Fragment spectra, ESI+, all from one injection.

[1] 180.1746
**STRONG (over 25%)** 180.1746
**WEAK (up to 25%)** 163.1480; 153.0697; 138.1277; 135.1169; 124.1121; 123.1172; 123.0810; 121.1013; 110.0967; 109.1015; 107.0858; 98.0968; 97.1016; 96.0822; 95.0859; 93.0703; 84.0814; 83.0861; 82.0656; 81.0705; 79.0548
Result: Ion formula C12H22N+; adduct and structure open. RT = 4.8 min.
Peaks:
- m/z 180.1746 precursor
- m/z 163.1480 C12H19+ (NH3 lost)
- m/z 138.1277 C9H16N+ (C3H6 lost)
- m/z 135.1169 C10H15+ (C2H7N lost)
- m/z 124.1121 C8H14N+ (C4H8 lost)
- m/z 123.1172 C9H15+ (C3H7N lost)
- m/z 110.0967 C7H12N+ (C5H10 lost)
- m/z 109.1015 C8H13+ (C4H9N lost)
- m/z 107.0858 C8H11+ (C4H11N lost)
- m/z 98.0968 C6H12N+ (C6H10 lost)
- m/z 97.1016 C7H13+ (C5H9N lost)
- m/z 95.0859 C7H11+ (C5H11N lost)
- m/z 93.0703 C7H9+ (C5H13N lost)
- m/z 84.0814 C5H10N+ (C7H12 lost)
- m/z 83.0861 C6H11+ (C6H11N lost)
- m/z 82.0656 C5H8N+ (C7H14 lost)
- m/z 81.0705 C6H9+ (C6H13N lost)
- m/z 79.0548 C6H7+

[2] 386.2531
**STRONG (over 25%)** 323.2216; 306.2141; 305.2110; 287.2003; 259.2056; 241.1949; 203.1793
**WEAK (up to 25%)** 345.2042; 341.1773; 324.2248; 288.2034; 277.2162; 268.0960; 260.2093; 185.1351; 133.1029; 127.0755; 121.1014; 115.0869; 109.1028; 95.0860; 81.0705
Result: Ion formula C20H36NO6+; adduct and structure open. RT = 5.0 min.
Peaks:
- m/z 323.2216 C19H31O4+ (CH5NO2 lost)
- m/z 305.2110 C19H29O3+ (CH7NO3 lost)
- m/z 287.2003 C19H27O2+ (CH9NO4 lost)
- m/z 277.2162 C18H29O2+
- m/z 259.2056 C18H27O+
- m/z 241.1949 C18H25+
- m/z 203.1793 C15H23+
- m/z 127.0755 C7H11O2+
- m/z 95.0860 C7H11+
- m/z 81.0705 C6H9+

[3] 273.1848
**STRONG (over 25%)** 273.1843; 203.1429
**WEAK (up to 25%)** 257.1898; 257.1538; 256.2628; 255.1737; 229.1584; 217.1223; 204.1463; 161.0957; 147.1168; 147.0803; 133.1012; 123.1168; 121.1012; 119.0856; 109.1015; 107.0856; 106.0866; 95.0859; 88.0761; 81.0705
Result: Best ion formula, uncertain: C18H25O2+. RT = 5.0 min.
Peaks:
- m/z 273.1843 precursor
- m/z 257.1538 C17H21O2+ (CH4 lost)
- m/z 229.1584 C16H21O+ (C2H4O lost)
- m/z 217.1223 C14H17O2+ (C4H8 lost)
- m/z 203.1429 C14H19O+ (C4H6O lost)
- m/z 161.0957 C11H13O+
- m/z 147.1168 C11H15+
- m/z 147.0803 C10H11O+
- m/z 133.1012 C10H13+
- m/z 123.1168 C9H15+
- m/z 119.0856 C9H11+
- m/z 109.1015 C8H13+
- m/z 107.0856 C8H11+
- m/z 95.0859 C7H11+
- m/z 81.0705 C6H9+

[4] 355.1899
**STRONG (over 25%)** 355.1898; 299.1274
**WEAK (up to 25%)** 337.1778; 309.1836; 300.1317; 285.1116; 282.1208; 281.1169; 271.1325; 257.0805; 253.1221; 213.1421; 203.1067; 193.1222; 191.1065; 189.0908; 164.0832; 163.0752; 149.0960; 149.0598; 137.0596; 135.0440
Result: Best ion formula, uncertain: C22H27O4+. RT = 4.9 min.
Peaks:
- m/z 355.1898 precursor
- m/z 299.1274 C18H19O4+ (C4H8 lost)
- m/z 285.1116 C17H17O4+ (C5H10 lost)
- m/z 281.1169 C18H17O3+ (C4H10O lost)
- m/z 271.1325 C17H19O3+ (C5H8O lost)
- m/z 257.0805 C15H13O4+ (C7H14 lost)
- m/z 253.1221 C17H17O2+
- m/z 203.1067 C13H15O2+
- m/z 193.1222 C12H17O2+
- m/z 191.1065 C12H15O2+
- m/z 189.0908 C12H13O2+
- m/z 164.0832 C10H12O2+•
- m/z 163.0752 C10H11O2+
- m/z 149.0960 C10H13O+
- m/z 149.0598 C9H9O2+
- m/z 137.0596 C8H9O2+
- m/z 135.0440 C8H7O2+

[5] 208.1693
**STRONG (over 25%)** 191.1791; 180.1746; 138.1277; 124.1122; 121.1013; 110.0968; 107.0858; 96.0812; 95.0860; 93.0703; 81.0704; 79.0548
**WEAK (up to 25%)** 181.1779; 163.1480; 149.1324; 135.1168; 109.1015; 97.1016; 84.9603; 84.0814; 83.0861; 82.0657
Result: Ion formula C13H22NO+; adduct and structure open. RT = 4.8 min.
Peaks:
- m/z 180.1746 C12H22N+ (CO lost)
- m/z 163.1480 C12H19+ (CH3NO lost)
- m/z 149.1324 C11H17+ (C2H5NO lost)
- m/z 138.1277 C9H16N+ (C4H6O lost)
- m/z 135.1168 C10H15+ (C3H7NO lost)
- m/z 124.1122 C8H14N+ (C5H8O lost)
- m/z 110.0968 C7H12N+ (C6H10O lost)
- m/z 109.1015 C8H13+ (C5H9NO lost)
- m/z 107.0858 C8H11+
- m/z 97.1016 C7H13+
- m/z 96.0812 C6H10N+
- m/z 95.0860 C7H11+
- m/z 93.0703 C7H9+
- m/z 84.0814 C5H10N+
- m/z 83.0861 C6H11+
- m/z 82.0657 C5H8N+
- m/z 81.0704 C6H9+
- m/z 79.0548 C6H7+

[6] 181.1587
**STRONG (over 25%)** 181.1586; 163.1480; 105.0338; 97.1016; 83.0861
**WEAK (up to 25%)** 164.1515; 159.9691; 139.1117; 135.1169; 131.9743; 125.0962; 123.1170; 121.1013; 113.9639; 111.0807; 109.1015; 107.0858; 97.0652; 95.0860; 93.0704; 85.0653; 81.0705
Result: Ion formula C12H21O+; adduct and structure open. RT = 5.1 min.
Peaks:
- m/z 181.1586 precursor
- m/z 163.1480 C12H19+ (H2O lost)
- m/z 139.1117 C9H15O+ (C3H6 lost)
- m/z 135.1169 C10H15+ (C2H6O lost)
- m/z 125.0962 C8H13O+ (C4H8 lost)
- m/z 123.1170 C9H15+ (C3H6O lost)
- m/z 111.0807 C7H11O+ (C5H10 lost)
- m/z 109.1015 C8H13+ (C4H8O lost)
- m/z 107.0858 C8H11+ (C4H10O lost)
- m/z 97.1016 C7H13+ (C5H8O lost)
- m/z 97.0652 C6H9O+ (C6H12 lost)
- m/z 95.0860 C7H11+ (C5H10O lost)
- m/z 93.0704 C7H9+ (C5H12O lost)
- m/z 85.0653 C5H9O+ (C7H12 lost)
- m/z 83.0861 C6H11+ (C6H10O lost)
- m/z 81.0705 C6H9+

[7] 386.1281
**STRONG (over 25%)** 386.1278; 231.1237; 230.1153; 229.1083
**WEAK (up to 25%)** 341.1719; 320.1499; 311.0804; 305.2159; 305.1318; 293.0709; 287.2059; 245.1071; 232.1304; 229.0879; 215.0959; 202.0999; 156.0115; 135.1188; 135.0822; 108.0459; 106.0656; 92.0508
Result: Likely formula C18H19N5O3S ([M+H]+, ion C18H20N5O3S+). Likely class: Benzene and substituted derivatives. RT = 4.6 min.
Peaks:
- m/z 386.1278 precursor
- m/z 320.1499 C18H18N5O+ (H2O2S lost)
- m/z 293.0709 C12H13N4O3S+ (C6H7N lost)
- m/z 231.1237 C12H15N4O+
- m/z 229.1083 C12H13N4O+
- m/z 215.0959 C8H15N4OS+
- m/z 156.0115 C6H6NO2S+
- m/z 106.0656 C7H8N+
Possible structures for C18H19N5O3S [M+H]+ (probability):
- Nc1ccc(S(=O)(=O)Nc2nc3ccccc3nc2N2CCOCC2)cc1 11%
- something else 89%

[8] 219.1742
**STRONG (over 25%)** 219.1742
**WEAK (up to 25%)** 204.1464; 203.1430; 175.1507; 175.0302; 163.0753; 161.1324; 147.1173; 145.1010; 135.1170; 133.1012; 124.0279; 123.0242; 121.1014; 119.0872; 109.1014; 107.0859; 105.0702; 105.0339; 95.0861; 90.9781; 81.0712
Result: Ion formula C15H23O+; adduct and structure open. RT = 4.9 min.
Peaks:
- m/z 219.1742 precursor
- m/z 203.1430 C14H19O+ (CH4 lost)
- m/z 161.1324 C12H17+ (C3H6O lost)
- m/z 147.1173 C11H15+ (C4H8O lost)
- m/z 145.1010 C11H13+ (C4H10O lost)
- m/z 135.1170 C10H15+ (C5H8O lost)
- m/z 133.1012 C10H13+ (C5H10O lost)
- m/z 109.1014 C8H13+
- m/z 107.0859 C8H11+
- m/z 105.0702 C8H9+
- m/z 105.0339 C7H5O+
- m/z 95.0861 C7H11+

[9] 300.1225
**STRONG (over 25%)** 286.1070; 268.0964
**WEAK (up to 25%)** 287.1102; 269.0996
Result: Likely formula C17H17NO4 ([M+H]+, ion C17H18NO4+). Likely class: Coumarins and derivatives. RT = 4.3 min.
Peaks:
- m/z 286.1070 C16H16NO4+ (CH2 lost)
- m/z 268.0964 C16H14NO3+ (CH4O lost)
Possible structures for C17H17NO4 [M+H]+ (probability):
- COC(=O)c1cc2cc3c4c(c2oc1=O)CCCN4CCC3 (in silico) 20%
- something else 80%

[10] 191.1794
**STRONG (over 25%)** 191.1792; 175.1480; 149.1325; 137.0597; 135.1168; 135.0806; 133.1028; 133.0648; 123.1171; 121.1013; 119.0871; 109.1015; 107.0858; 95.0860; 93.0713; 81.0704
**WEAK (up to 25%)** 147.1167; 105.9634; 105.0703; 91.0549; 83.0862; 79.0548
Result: Ion formula C14H23+; adduct and structure open. RT = 4.8 min.
Peaks:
- m/z 191.1792 precursor
- m/z 175.1480 C13H19+ (CH4 lost)
- m/z 149.1325 C11H17+ (C3H6 lost)
- m/z 147.1167 C11H15+ (C3H8 lost)
- m/z 135.1168 C10H15+ (C4H8 lost)
- m/z 123.1171 C9H15+ (C5H8 lost)
- m/z 109.1015 C8H13+ (C6H10 lost)
- m/z 107.0858 C8H11+ (C6H12 lost)
- m/z 105.0703 C8H9+ (C6H14 lost)
- m/z 95.0860 C7H11+ (C7H12 lost)
- m/z 91.0549 C7H7+
- m/z 83.0862 C6H11+
- m/z 81.0704 C6H9+
- m/z 79.0548 C6H7+

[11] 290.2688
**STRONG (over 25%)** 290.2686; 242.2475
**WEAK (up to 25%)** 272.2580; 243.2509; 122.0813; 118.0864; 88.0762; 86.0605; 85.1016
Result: Likely formula C16H35NO3 ([M+H]+, ion C16H36NO3+). Likely class: Organonitrogen compounds. RT = 4.4 min.
Peaks:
- m/z 290.2686 precursor
- m/z 272.2580 C16H34NO2+ (H2O lost)
- m/z 242.2475 C15H32NO+ (CH4O2 lost)
- m/z 122.0813 C4H12NO3+
- m/z 118.0864 C5H12NO2+
- m/z 88.0762 C4H10NO+
Possible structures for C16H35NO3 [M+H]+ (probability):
- N,N-bis(2-hydroxyethyl)dodecan-1-amine oxide, CCCCCCCCCCCC[N+]([O-])(CCO)CCO 46%
- something else 54%

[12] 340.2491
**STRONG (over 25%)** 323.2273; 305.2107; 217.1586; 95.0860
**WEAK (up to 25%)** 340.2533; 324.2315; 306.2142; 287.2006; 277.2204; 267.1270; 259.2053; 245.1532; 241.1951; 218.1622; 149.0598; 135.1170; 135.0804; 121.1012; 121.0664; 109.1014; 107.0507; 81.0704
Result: Ion formula C19H34NO4+; adduct and structure open. RT = 4.7 min.
Peaks:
- m/z 305.2107 C19H29O3+ (H2O + NH3 lost)
- m/z 287.2006 C19H27O2+ (2 H2O + NH3 lost)
- m/z 259.2053 C18H27O+ (CH7NO3 lost)
- m/z 245.1532 C16H21O2+ (C3H13NO2 lost)
- m/z 241.1951 C18H25+ (CH9NO4 lost)
- m/z 149.0598 C9H9O2+
- m/z 135.1170 C10H15+
- m/z 135.0804 C9H11O+
- m/z 109.1014 C8H13+
- m/z 95.0860 C7H11+
- m/z 81.0704 C6H9+

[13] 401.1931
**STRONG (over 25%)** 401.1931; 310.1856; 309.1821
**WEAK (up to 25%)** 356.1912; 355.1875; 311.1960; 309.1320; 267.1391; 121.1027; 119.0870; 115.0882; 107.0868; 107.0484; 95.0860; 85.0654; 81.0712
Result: Ion formula C21H30NaO6+; adduct and structure open. This ion alone may not settle the call. RT = 5.0 min.
Peaks:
- m/z 401.1931 precursor
- m/z 355.1875 C20H28NaO4+ (CH2O2 lost)
- m/z 309.1821 C19H26NaO2+ (C2H4O4 lost)
- m/z 107.0484 C7H7O+
- m/z 95.0860 C7H11+
- m/z 85.0654 C5H9O+

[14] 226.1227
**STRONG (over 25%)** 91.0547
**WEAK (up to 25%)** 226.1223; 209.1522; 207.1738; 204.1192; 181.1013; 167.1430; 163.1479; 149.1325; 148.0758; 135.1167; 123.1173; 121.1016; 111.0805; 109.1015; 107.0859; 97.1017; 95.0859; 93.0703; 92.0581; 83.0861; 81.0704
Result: Ion formula C15H16NO+; adduct and structure open. RT = 4.5 min.
Peaks:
- m/z 226.1223 precursor
- m/z 181.1013 C14H13+ (CH3NO lost)
- m/z 148.0758 C9H10NO+ (C6H6 lost)
- m/z 107.0859 C8H11+
- m/z 95.0859 C7H11+
- m/z 93.0703 C7H9+
- m/z 91.0547 C7H7+
- m/z 83.0861 C6H11+
- m/z 81.0704 C6H9+

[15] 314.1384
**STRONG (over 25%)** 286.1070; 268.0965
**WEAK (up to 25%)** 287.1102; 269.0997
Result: Best structure, with high confidence: Coumarin 314, CCOC(=O)c1cc2cc3c4c(c2oc1=O)CCCN4CCC3 (C18H19NO4, [M+H]+). Likely class: Coumarins and derivatives. RT = 4.9 min.
Peaks:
- m/z 286.1070 C16H16NO4+ (C2H4 lost)
- m/z 268.0965 C16H14NO3+ (C2H6O lost)
Possible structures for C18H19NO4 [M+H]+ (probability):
- Coumarin 314, CCOC(=O)c1cc2cc3c4c(c2oc1=O)CCCN4CCC3 94%
- something else 6%

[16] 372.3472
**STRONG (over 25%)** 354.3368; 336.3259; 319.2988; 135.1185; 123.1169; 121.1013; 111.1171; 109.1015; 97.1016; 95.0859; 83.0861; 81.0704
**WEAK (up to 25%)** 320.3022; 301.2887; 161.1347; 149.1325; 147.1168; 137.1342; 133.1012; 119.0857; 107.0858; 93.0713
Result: Ion formula C22H46NO3+; adduct and structure open. RT = 5.3 min.
Peaks:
- m/z 354.3368 C22H44NO2+ (H2O lost)
- m/z 336.3259 C22H42NO+ (2 H2O lost)
- m/z 301.2887 C22H37+ (H9NO3 lost)
- m/z 149.1325 C11H17+
- m/z 147.1168 C11H15+
- m/z 133.1012 C10H13+
- m/z 123.1169 C9H15+
- m/z 119.0857 C9H11+
- m/z 111.1171 C8H15+
- m/z 109.1015 C8H13+
- m/z 107.0858 C8H11+
- m/z 97.1016 C7H13+
- m/z 95.0859 C7H11+
- m/z 83.0861 C6H11+
- m/z 81.0704 C6H9+

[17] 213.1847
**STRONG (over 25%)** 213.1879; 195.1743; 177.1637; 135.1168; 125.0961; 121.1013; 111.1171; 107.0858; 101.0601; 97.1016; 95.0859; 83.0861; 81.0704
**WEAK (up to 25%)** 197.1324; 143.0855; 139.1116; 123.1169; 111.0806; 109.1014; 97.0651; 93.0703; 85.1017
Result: [M+H]+ of C13H24O2. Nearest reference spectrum delta-Tridecalactone, C(CCCCCCC)C1CCCC(=O)O1; the fit is partial, so an isomer is as likely. Compound class: Organoheterocyclic compounds / Lactones. RT = 5.4 min.
Peaks:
- m/z 213.1879 precursor
- m/z 195.1743 C13H23O+ (H2O lost)
- m/z 177.1637 C13H21+ (2 H2O lost)
- m/z 139.1116 C9H15O+ (C4H10O lost)
- m/z 135.1168 C10H15+ (C3H10O2 lost)
- m/z 125.0961 C8H13O+ (C5H12O lost)
- m/z 123.1169 C9H15+ (C4H10O2 lost)
- m/z 111.1171 C8H15+
- m/z 109.1014 C8H13+
- m/z 107.0858 C8H11+
- m/z 101.0601 C5H9O2+
- m/z 97.1016 C7H13+
- m/z 95.0859 C7H11+
- m/z 93.0703 C7H9+
- m/z 85.1017 C6H13+
- m/z 83.0861 C6H11+
- m/z 81.0704 C6H9+

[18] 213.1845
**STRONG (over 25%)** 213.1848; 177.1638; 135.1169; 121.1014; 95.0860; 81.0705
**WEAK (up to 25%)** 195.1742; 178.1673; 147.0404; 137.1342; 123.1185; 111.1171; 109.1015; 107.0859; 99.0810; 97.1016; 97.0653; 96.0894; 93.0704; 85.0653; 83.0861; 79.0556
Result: Ion formula C13H25O2+; adduct and structure open. RT = 4.8 min.
Peaks:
- m/z 213.1848 precursor
- m/z 195.1742 C13H23O+ (H2O lost)
- m/z 177.1638 C13H21+ (2 H2O lost)
- m/z 135.1169 C10H15+ (C3H10O2 lost)
- m/z 111.1171 C8H15+
- m/z 109.1015 C8H13+
- m/z 107.0859 C8H11+
- m/z 99.0810 C6H11O+
- m/z 97.1016 C7H13+
- m/z 97.0653 C6H9O+
- m/z 95.0860 C7H11+
- m/z 93.0704 C7H9+
- m/z 85.0653 C5H9O+
- m/z 83.0861 C6H11+
- m/z 81.0705 C6H9+

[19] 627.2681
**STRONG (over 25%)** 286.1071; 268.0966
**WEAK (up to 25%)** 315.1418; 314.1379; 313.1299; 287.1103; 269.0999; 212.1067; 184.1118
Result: Ion formula C36H39N2O8+; adduct and structure open. Likely class: Coumarins and derivatives. RT = 4.7 min.
Peaks:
- m/z 314.1379 C15H22O7+•
- m/z 286.1071 C16H16NO4+
- m/z 268.0966 C16H14NO3+
Possible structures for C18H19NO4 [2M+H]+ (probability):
- Coumarin 314, CCOC(=O)c1cc2cc3c4c(c2oc1=O)CCCN4CCC3 30%
- something else 70%

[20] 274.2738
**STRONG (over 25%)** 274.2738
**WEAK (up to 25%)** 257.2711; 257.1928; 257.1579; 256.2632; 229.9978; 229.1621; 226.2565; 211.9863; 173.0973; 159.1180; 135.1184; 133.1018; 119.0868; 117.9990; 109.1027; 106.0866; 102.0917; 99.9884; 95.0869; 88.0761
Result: Ion formula C16H36NO2+; adduct and structure open. Likely class: Fatty Acyls. RT = 4.7 min.
Peaks:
- m/z 274.2738 precursor
- m/z 256.2632 C16H34NO+ (H2O lost)

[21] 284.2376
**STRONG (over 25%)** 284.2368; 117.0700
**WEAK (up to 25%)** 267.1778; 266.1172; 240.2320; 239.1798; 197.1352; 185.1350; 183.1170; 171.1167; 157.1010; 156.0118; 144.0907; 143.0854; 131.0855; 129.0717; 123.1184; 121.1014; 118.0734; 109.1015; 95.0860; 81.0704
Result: Ion formula C20H30N+; adduct and structure open. RT = 4.5 min.
Peaks:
- m/z 284.2368 precursor
- m/z 239.1798 C18H23+ (C2H7N lost)
- m/z 183.1170 C14H15+
- m/z 171.1167 C13H15+
- m/z 157.1010 C12H13+
- m/z 143.0854 C11H11+
- m/z 131.0855 C10H11+
- m/z 117.0700 C9H9+
- m/z 109.1015 C8H13+
- m/z 95.0860 C7H11+
- m/z 81.0704 C6H9+

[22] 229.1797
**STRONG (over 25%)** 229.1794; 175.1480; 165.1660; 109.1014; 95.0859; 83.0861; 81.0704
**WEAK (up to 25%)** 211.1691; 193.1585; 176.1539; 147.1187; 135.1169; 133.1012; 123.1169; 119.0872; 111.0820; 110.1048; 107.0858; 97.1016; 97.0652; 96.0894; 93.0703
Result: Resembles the [M+H-H2O]+ spectrum of Brassylic acid (O=C(O)CCCCCCCCCCCC(=O)O, m/z 227.1642); the precursor differs by +H2. Ion formula C13H25O3+. Suggests two more hydrogens (a reduced form). Treat the relationship as a lead only. RT = 4.5 min.
Peaks:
- m/z 229.1794 precursor
- m/z 211.1691 C13H23O2+ (H2O lost)
- m/z 193.1585 C13H21O+ (2 H2O lost)
- m/z 175.1480 C13H19+ (3 H2O lost)
- m/z 135.1169 C10H15+ (C3H10O3 lost)
- m/z 133.1012 C10H13+ (C3H12O3 lost)
- m/z 123.1169 C9H15+
- m/z 109.1014 C8H13+
- m/z 107.0858 C8H11+
- m/z 97.1016 C7H13+
- m/z 97.0652 C6H9O+
- m/z 95.0859 C7H11+
- m/z 93.0703 C7H9+
- m/z 83.0861 C6H11+
- m/z 81.0704 C6H9+

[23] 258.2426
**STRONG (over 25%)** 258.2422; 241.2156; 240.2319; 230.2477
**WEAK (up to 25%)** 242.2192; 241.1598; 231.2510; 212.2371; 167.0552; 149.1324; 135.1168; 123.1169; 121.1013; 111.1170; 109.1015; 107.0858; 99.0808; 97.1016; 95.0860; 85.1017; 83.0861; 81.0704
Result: Ion formula C15H32NO2+; adduct and structure open. RT = 5.3 min.
Peaks:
- m/z 258.2422 precursor
- m/z 240.2319 C15H30NO+ (H2O lost)
- m/z 230.2477 C14H32NO+ (CO lost)
- m/z 212.2371 C14H30N+ (CH2O2 lost)
- m/z 135.1168 C10H15+
- m/z 123.1169 C9H15+
- m/z 111.1170 C8H15+
- m/z 109.1015 C8H13+
- m/z 107.0858 C8H11+
- m/z 99.0808 C6H11O+
- m/z 97.1016 C7H13+
- m/z 95.0860 C7H11+
- m/z 85.1017 C6H13+
- m/z 83.0861 C6H11+
- m/z 81.0704 C6H9+

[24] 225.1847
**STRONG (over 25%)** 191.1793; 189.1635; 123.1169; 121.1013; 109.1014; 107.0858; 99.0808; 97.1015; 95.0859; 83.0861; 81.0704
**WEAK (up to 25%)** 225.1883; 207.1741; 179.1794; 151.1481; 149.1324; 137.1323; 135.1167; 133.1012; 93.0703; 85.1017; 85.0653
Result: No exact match. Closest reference: FA 20:2 ([M+H]+ 309.2788), shifted by -84.0939 (-C6H12). That gives C14H24O2 ([M+H]+). Most simply C6H12 fewer (shorter chain), position undetermined. The scaffold is a hypothesis. RT = 5.0 min.
Peaks:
- m/z 207.1741 C14H23O+ (H2O lost)
- m/z 189.1635 C14H21+ (2 H2O lost)
- m/z 151.1481 C11H19+ (C3H6O2 lost)
- m/z 149.1324 C11H17+ (C3H8O2 lost)
- m/z 137.1323 C10H17+ (C4H8O2 lost)
- m/z 135.1167 C10H15+ (C4H10O2 lost)
- m/z 123.1169 C9H15+
- m/z 109.1014 C8H13+
- m/z 107.0858 C8H11+
- m/z 99.0808 C6H11O+
- m/z 97.1015 C7H13+
- m/z 95.0859 C7H11+
- m/z 93.0703 C7H9+
- m/z 85.1017 C6H13+
- m/z 85.0653 C5H9O+
- m/z 83.0861 C6H11+
- m/z 81.0704 C6H9+

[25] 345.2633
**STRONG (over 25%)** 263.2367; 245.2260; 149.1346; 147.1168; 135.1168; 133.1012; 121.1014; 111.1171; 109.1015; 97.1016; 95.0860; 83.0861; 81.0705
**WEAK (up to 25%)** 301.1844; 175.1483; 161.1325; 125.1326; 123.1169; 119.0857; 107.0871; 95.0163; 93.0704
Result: Likely formula C19H36O5 ([M+H]+, ion C19H37O5+). RT = 5.1 min.
Peaks:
- m/z 263.2367 C18H31O+ (CH6O4 lost)
- m/z 245.2260 C18H29+
- m/z 175.1483 C13H19+
- m/z 161.1325 C12H17+
- m/z 147.1168 C11H15+
- m/z 135.1168 C10H15+
- m/z 133.1012 C10H13+
- m/z 125.1326 C9H17+
- m/z 123.1169 C9H15+
- m/z 119.0857 C9H11+
- m/z 111.1171 C8H15+
- m/z 109.1015 C8H13+
- m/z 97.1016 C7H13+
- m/z 95.0860 C7H11+
- m/z 93.0704 C7H9+
- m/z 83.0861 C6H11+
- m/z 81.0705 C6H9+
Possible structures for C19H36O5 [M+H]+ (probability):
- bempedoic acid, CC(C)(CCCCCC(O)CCCCCC(C)(C)C(=O)O)C(=O)O 48%
- something else 52%

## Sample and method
Instrument: Orbitrap (Q-Exactive)
Study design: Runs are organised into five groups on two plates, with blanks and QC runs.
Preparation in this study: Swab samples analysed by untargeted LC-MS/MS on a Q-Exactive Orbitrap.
Sample metadata: run type: pooled QC
Accession: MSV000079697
